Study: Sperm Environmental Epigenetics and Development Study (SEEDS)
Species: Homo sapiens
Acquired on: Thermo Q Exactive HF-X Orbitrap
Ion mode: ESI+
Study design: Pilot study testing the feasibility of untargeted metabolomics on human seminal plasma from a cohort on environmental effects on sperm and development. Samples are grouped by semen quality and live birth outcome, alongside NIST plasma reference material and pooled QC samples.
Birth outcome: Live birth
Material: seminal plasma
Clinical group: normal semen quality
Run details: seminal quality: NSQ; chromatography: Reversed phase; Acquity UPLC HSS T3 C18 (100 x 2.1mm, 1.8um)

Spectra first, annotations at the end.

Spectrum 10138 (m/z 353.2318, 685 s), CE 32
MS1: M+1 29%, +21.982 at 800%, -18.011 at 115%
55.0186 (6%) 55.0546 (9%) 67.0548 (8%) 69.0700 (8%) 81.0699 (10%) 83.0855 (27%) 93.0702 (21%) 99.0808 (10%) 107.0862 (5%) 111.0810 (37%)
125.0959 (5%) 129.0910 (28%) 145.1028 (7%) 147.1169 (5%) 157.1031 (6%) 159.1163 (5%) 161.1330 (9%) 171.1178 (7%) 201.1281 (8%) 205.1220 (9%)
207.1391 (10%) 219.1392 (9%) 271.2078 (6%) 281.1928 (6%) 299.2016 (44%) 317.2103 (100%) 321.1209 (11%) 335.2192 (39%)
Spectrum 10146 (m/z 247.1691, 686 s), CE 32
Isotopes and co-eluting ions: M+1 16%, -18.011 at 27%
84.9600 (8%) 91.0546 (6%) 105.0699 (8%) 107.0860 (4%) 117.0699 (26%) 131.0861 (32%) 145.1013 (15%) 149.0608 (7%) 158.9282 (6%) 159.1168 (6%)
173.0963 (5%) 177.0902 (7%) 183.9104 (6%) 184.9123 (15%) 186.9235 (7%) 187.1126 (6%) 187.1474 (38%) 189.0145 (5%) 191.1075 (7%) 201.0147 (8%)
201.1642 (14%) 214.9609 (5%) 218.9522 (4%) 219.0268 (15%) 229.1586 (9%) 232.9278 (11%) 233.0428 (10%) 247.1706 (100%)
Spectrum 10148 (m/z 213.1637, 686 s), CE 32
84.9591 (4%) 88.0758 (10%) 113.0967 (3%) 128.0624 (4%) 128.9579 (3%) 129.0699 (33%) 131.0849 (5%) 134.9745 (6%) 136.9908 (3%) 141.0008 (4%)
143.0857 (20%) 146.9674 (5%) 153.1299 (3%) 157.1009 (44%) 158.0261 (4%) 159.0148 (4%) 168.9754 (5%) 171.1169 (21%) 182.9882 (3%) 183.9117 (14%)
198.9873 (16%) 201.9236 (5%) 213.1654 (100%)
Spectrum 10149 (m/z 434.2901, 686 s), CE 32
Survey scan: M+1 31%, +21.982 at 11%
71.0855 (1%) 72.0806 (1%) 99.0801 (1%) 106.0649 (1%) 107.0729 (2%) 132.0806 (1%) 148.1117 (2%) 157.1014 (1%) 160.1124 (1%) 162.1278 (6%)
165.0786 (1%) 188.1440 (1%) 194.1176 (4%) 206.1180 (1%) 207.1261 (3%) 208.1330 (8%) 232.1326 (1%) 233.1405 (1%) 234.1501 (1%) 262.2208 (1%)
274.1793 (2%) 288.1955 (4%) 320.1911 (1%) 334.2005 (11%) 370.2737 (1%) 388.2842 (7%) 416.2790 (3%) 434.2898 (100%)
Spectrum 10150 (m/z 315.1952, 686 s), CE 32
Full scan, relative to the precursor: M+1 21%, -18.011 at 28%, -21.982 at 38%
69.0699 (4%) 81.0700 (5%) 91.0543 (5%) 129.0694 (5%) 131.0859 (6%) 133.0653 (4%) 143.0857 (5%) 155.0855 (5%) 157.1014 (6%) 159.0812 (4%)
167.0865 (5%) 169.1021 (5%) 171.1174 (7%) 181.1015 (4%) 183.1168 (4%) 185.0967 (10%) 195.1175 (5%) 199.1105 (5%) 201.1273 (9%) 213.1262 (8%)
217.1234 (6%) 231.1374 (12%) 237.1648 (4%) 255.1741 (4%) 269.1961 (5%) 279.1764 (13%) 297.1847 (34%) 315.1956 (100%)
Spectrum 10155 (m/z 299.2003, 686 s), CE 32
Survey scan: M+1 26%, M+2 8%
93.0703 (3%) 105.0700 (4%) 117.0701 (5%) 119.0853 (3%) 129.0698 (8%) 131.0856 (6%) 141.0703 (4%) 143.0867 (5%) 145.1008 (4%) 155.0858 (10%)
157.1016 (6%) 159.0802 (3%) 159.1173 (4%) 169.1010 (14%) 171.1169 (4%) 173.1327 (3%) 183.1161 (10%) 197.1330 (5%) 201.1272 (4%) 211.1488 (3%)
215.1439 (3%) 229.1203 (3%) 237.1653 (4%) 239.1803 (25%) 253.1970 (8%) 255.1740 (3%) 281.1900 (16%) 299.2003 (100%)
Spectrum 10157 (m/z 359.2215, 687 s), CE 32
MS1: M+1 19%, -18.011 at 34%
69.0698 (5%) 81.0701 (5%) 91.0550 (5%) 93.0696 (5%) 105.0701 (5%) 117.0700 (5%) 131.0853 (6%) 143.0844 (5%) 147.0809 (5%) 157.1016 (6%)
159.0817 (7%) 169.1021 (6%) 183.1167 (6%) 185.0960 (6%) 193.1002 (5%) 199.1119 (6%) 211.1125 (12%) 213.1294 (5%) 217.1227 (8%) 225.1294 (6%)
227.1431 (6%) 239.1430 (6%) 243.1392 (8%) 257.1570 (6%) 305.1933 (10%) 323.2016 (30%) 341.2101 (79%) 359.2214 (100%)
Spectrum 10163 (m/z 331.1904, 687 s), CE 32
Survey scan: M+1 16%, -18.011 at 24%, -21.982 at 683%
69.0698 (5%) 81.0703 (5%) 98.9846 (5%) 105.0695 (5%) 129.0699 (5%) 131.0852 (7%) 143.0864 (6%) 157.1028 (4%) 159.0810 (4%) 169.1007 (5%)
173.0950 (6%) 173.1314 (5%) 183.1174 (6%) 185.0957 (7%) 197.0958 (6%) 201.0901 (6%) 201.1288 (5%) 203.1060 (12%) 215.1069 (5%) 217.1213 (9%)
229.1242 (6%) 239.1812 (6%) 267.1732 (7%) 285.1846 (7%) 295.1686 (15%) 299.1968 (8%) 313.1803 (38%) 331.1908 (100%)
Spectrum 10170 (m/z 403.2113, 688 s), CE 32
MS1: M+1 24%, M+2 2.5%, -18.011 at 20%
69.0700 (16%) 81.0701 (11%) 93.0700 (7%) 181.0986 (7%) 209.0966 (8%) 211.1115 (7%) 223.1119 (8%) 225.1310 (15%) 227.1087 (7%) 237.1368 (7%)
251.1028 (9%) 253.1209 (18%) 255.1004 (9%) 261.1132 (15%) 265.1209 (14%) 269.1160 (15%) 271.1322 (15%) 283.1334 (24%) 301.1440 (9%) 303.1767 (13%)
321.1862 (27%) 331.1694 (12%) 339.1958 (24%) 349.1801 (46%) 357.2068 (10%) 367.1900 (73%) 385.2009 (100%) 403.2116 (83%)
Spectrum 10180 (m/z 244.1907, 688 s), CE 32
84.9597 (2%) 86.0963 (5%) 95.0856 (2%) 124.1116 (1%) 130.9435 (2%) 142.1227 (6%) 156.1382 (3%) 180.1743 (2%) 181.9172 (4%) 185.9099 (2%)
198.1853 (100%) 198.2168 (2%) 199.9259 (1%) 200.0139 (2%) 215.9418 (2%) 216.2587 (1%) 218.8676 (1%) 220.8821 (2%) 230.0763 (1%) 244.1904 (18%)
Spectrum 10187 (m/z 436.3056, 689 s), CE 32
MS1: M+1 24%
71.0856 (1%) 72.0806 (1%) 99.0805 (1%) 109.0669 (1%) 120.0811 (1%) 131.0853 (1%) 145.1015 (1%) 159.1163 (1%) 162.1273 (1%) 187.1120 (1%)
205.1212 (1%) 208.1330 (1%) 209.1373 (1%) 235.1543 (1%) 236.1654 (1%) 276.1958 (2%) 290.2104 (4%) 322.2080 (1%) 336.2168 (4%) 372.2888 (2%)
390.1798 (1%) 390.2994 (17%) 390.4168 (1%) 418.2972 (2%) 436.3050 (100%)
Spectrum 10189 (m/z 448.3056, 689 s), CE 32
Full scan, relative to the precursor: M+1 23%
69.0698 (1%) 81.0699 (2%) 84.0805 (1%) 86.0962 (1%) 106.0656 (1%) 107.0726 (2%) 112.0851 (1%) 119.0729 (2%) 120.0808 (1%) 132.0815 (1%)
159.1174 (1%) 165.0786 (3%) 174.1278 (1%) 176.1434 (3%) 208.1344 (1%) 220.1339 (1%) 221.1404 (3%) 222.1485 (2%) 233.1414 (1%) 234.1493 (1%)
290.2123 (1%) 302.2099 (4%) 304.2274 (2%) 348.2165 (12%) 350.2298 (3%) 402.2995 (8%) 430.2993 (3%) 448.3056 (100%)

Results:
10138 (353.2318): Composition C20H33O5+; not identified further.
Assigned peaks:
  m/z 55.0186 C3H3O+
  m/z 55.0546 C4H7+
  m/z 67.0548 C5H7+
  m/z 69.0700 C5H9+
  m/z 81.0699 C6H9+
  m/z 83.0855 C6H11+
  m/z 93.0702 C7H9+
  m/z 99.0808 C6H11O+
  m/z 107.0862 C8H11+
  m/z 111.0810 C7H11O+
  m/z 125.0959 C8H13O+
  m/z 129.0910 C7H13O2+
  m/z 147.1169 C11H15+
  m/z 159.1163 C12H15+ (loss of C8H18O5)
  m/z 161.1330 C12H17+ (loss of C8H16O5)
  m/z 171.1178 C13H15+ (loss of C7H18O5)
  m/z 205.1220 C13H17O2+ (loss of C7H16O3)
  m/z 299.2016 C20H27O2+ (loss of 3 H2O)
  m/z 317.2103 C20H29O3+ (loss of 2 H2O)
10146 (247.1691): Composition C16H23O2+; not identified further.
Assigned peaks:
  m/z 91.0546 C7H7+ (loss of C9H16O2)
  m/z 105.0699 C8H9+ (loss of C8H14O2)
  m/z 107.0860 C8H11+ (loss of C8H12O2)
  m/z 117.0699 C9H9+ (loss of C7H14O2)
  m/z 131.0861 C10H11+ (loss of C6H12O2)
  m/z 145.1013 C11H13+ (loss of C5H10O2)
  m/z 149.0608 C9H9O2+ (loss of C7H14)
  m/z 159.1168 C12H15+ (loss of C4H8O2)
  m/z 173.0963 C12H13O+ (loss of C4H10O)
  m/z 177.0902 C11H13O2+ (loss of C5H10)
  m/z 187.1126 C13H15O+ (loss of C3H8O)
  m/z 187.1474 C14H19+ (loss of C2H4O2)
  m/z 191.1075 C12H15O2+ (loss of C4H8)
  m/z 201.1642 C15H21+ (loss of CH2O2)
  m/z 229.1586 C16H21O+ (loss of H2O)
  m/z 247.1706 C16H23O2+ (precursor)
10148 (213.1637): Composition C16H21+; not identified further. Possibly formed in the source.
Assigned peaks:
  m/z 128.0624 C10H8+•
  m/z 129.0699 C10H9+ (loss of C6H12)
  m/z 131.0849 C10H11+ (loss of C6H10)
  m/z 143.0857 C11H11+ (loss of C5H10)
  m/z 157.1009 C12H13+ (loss of C4H8)
  m/z 171.1169 C13H15+ (loss of C3H6)
  m/z 213.1654 C16H21+ (precursor)
10149 (434.2901): Composition C25H40NO5+; not identified further.
Assigned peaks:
  m/z 71.0855 C5H11+
  m/z 72.0806 C4H10N+
  m/z 99.0801 C6H11O+
  m/z 106.0649 C7H8N+
  m/z 107.0729 C7H9N+•
  m/z 132.0806 C9H10N+
  m/z 148.1117 C10H14N+
  m/z 157.1014 C12H13+
  m/z 160.1124 C11H14N+
  m/z 162.1278 C11H16N+
  m/z 188.1440 C13H18N+
  m/z 194.1176 C11H16NO2+
  m/z 206.1180 C12H16NO2+
  m/z 207.1261 C12H17NO2+•
  m/z 208.1330 C12H18NO2+
  m/z 232.1326 C14H18NO2+
  m/z 274.1793 C17H24NO2+ (loss of C8H16O3)
  m/z 288.1955 C18H26NO2+ (loss of C7H14O3)
  m/z 334.2005 C19H28NO4+ (loss of C6H12O)
  m/z 370.2737 C24H36NO2+ (loss of CH2O2 + H2O)
  m/z 388.2842 C24H38NO3+ (loss of CH2O2)
  m/z 416.2790 C25H38NO4+ (loss of H2O)
  m/z 434.2898 C25H40NO5+ (precursor)
10150 (315.1952): Composition C20H27O3+; not identified further.
Assigned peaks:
  m/z 69.0699 C5H9+
  m/z 81.0700 C6H9+
  m/z 91.0543 C7H7+
  m/z 129.0694 C10H9+ (loss of C10H18O3)
  m/z 131.0859 C10H11+ (loss of C10H16O3)
  m/z 133.0653 C9H9O+ (loss of C11H18O2)
  m/z 143.0857 C11H11+ (loss of C9H16O3)
  m/z 155.0855 C12H11+ (loss of C8H16O3)
  m/z 157.1014 C12H13+ (loss of C8H14O3)
  m/z 159.0812 C11H11O+ (loss of C9H16O2)
  m/z 167.0865 C13H11+ (loss of C7H16O3)
  m/z 169.1021 C13H13+ (loss of C7H14O3)
  m/z 171.1174 C13H15+ (loss of C7H12O3)
  m/z 181.1015 C14H13+ (loss of C6H14O3)
  m/z 183.1168 C14H15+ (loss of C6H12O3)
  m/z 185.0967 C13H13O+ (loss of C7H14O2)
  m/z 195.1175 C15H15+ (loss of C5H12O3)
  m/z 201.1273 C14H17O+ (loss of C6H10O2)
  m/z 217.1234 C14H17O2+ (loss of C6H10O)
  m/z 231.1374 C15H19O2+ (loss of C5H8O)
  m/z 237.1648 C18H21+ (loss of C2H6O3)
  m/z 255.1741 C18H23O+ (loss of C2H4O2)
  m/z 297.1847 C20H25O2+ (loss of H2O)
  m/z 315.1956 C20H27O3+ (precursor)
Structure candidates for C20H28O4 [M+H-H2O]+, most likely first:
  PGB3 (LMFA03010141), CCC=CCC(O)C=CC1=C(CC=CCCCC(=O)O)C(=O)CC1 (15%)
  something else (85%)
10155 (299.2003): Composition C20H27O2+; not identified further. Possibly an in-source product of 10138.
Assigned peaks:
  m/z 93.0703 C7H9+
  m/z 105.0700 C8H9+ (loss of C12H18O2)
  m/z 117.0701 C9H9+ (loss of C11H18O2)
  m/z 119.0853 C9H11+ (loss of C11H16O2)
  m/z 129.0698 C10H9+ (loss of C10H18O2)
  m/z 131.0856 C10H11+ (loss of C10H16O2)
  m/z 141.0703 C11H9+ (loss of C9H18O2)
  m/z 145.1008 C11H13+ (loss of C9H14O2)
  m/z 155.0858 C12H11+ (loss of C8H16O2)
  m/z 157.1016 C12H13+ (loss of C8H14O2)
  m/z 159.0802 C11H11O+ (loss of C9H16O)
  m/z 159.1173 C12H15+ (loss of C8H12O2)
  m/z 169.1010 C13H13+ (loss of C7H14O2)
  m/z 171.1169 C13H15+ (loss of C7H12O2)
  m/z 173.1327 C13H17+ (loss of C7H10O2)
  m/z 183.1161 C14H15+ (loss of C6H12O2)
  m/z 197.1330 C15H17+ (loss of C5H10O2)
  m/z 201.1272 C14H17O+ (loss of C6H10O)
  m/z 211.1488 C16H19+ (loss of C4H8O2)
  m/z 215.1439 C15H19O+ (loss of C5H8O)
  m/z 239.1803 C18H23+ (loss of C2H4O2)
  m/z 255.1740 C18H23O+ (loss of C2H4O)
  m/z 281.1900 C20H25O+ (loss of H2O)
  m/z 299.2003 C20H27O2+ (precursor)
10157 (359.2215): Composition C22H31O4+; not identified further.
Assigned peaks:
  m/z 69.0698 C5H9+
  m/z 81.0701 C6H9+
  m/z 91.0550 C7H7+
  m/z 93.0696 C7H9+
  m/z 105.0701 C8H9+
  m/z 117.0700 C9H9+
  m/z 131.0853 C10H11+
  m/z 147.0809 C10H11O+
  m/z 157.1016 C12H13+
  m/z 169.1021 C13H13+ (loss of C9H18O4)
  m/z 183.1167 C14H15+ (loss of C8H16O4)
  m/z 185.0960 C13H13O+ (loss of C9H18O3)
  m/z 199.1119 C14H15O+ (loss of C8H16O3)
  m/z 211.1125 C15H15O+ (loss of C7H16O3)
  m/z 217.1227 C14H17O2+ (loss of C8H14O2)
  m/z 227.1431 C16H19O+ (loss of C6H12O3)
  m/z 239.1430 C17H19O+ (loss of C5H12O3)
  m/z 323.2016 C22H27O2+ (loss of 2 H2O)
  m/z 341.2101 C22H29O3+ (loss of H2O)
  m/z 359.2214 C22H31O4+ (precursor)
10163 (331.1904): Composition C20H27O4+; not identified further.
Assigned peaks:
  m/z 69.0698 C5H9+
  m/z 81.0703 C6H9+
  m/z 105.0695 C8H9+
  m/z 129.0699 C10H9+
  m/z 131.0852 C10H11+
  m/z 143.0864 C11H11+ (loss of C9H16O4)
  m/z 159.0810 C11H11O+ (loss of C9H16O3)
  m/z 169.1007 C13H13+ (loss of C7H14O4)
  m/z 183.1174 C14H15+ (loss of C6H12O4)
  m/z 185.0957 C13H13O+ (loss of C7H14O3)
  m/z 197.0958 C14H13O+ (loss of C6H14O3)
  m/z 203.1060 C13H15O2+ (loss of C7H12O2)
  m/z 215.1069 C14H15O2+ (loss of C6H12O2)
  m/z 285.1846 C19H25O2+ (loss of CH2O2)
  m/z 295.1686 C20H23O2+ (loss of 2 H2O)
  m/z 313.1803 C20H25O3+ (loss of H2O)
  m/z 331.1908 C20H27O4+ (precursor)
10170 (403.2113): Composition C23H31O6+; not identified further.
Assigned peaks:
  m/z 69.0700 C5H9+
  m/z 81.0701 C6H9+
  m/z 93.0700 C7H9+
  m/z 209.0966 C15H13O+ (loss of C8H18O5)
  m/z 211.1115 C15H15O+ (loss of C8H16O5)
  m/z 223.1119 C16H15O+ (loss of C7H16O5)
  m/z 261.1132 C15H17O4+ (loss of C8H14O2)
  m/z 271.1322 C17H19O3+ (loss of C6H12O3)
  m/z 283.1334 C18H19O3+ (loss of C5H12O3)
  m/z 301.1440 C18H21O4+ (loss of C5H10O2)
  m/z 321.1862 C22H25O2+ (loss of CH6O4)
  m/z 331.1694 C23H23O2+ (loss of H8O4)
  m/z 339.1958 C22H27O3+ (loss of CH2O2 + H2O)
  m/z 349.1801 C23H25O3+ (loss of 3 H2O)
  m/z 357.2068 C22H29O4+ (loss of CH2O2)
  m/z 367.1900 C23H27O4+ (loss of 2 H2O)
  m/z 385.2009 C23H29O5+ (loss of H2O)
  m/z 403.2116 C23H31O6+ (precursor)
10180 (244.1907): C13H26NO3+; most likely C13H25NO3 as [M+H]+. No structure assigned. Likely class: Carboxylic acids and derivatives.
Assigned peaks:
  m/z 86.0963 C5H12N+ (loss of C8H14O3)
  m/z 142.1227 C8H16NO+ (loss of C5H10O2)
  m/z 198.1853 C12H24NO+ (loss of CH2O2)
  m/z 244.1904 C13H26NO3+ (precursor)
10187 (436.3056): Composition C25H42NO5+; not identified further.
Assigned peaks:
  m/z 71.0856 C5H11+
  m/z 72.0806 C4H10N+
  m/z 99.0805 C6H11O+
  m/z 120.0811 C8H10N+
  m/z 159.1163 C12H15+
  m/z 208.1330 C12H18NO2+
  m/z 236.1654 C14H22NO2+
  m/z 276.1958 C17H26NO2+ (loss of C8H16O3)
  m/z 336.2168 C19H30NO4+ (loss of C6H12O)
  m/z 372.2888 C24H38NO2+ (loss of CH2O2 + H2O)
  m/z 390.2994 C24H40NO3+ (loss of CH2O2)
  m/z 436.3050 C25H42NO5+ (precursor)
10189 (448.3056): Composition C26H42NO5+; not identified further.
Assigned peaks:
  m/z 69.0698 C5H9+
  m/z 81.0699 C6H9+
  m/z 84.0805 C5H10N+
  m/z 86.0962 C5H12N+
  m/z 106.0656 C7H8N+
  m/z 107.0726 C7H9N+•
  m/z 119.0729 C8H9N+•
  m/z 120.0808 C8H10N+
  m/z 132.0815 C9H10N+
  m/z 159.1174 C12H15+
  m/z 165.0786 C9H11NO2+•
  m/z 174.1278 C12H16N+
  m/z 176.1434 C12H18N+
  m/z 220.1339 C13H18NO2+
  m/z 222.1485 C13H20NO2+
  m/z 233.1414 C14H19NO2+•
  m/z 234.1493 C14H20NO2+
  m/z 290.2123 C18H28NO2+ (loss of C8H14O3)
  m/z 304.2274 C19H30NO2+ (loss of C7H12O3)
  m/z 348.2165 C20H30NO4+ (loss of C6H12O)
  m/z 402.2995 C25H40NO3+ (loss of CH2O2)
  m/z 448.3056 C26H42NO5+ (precursor)
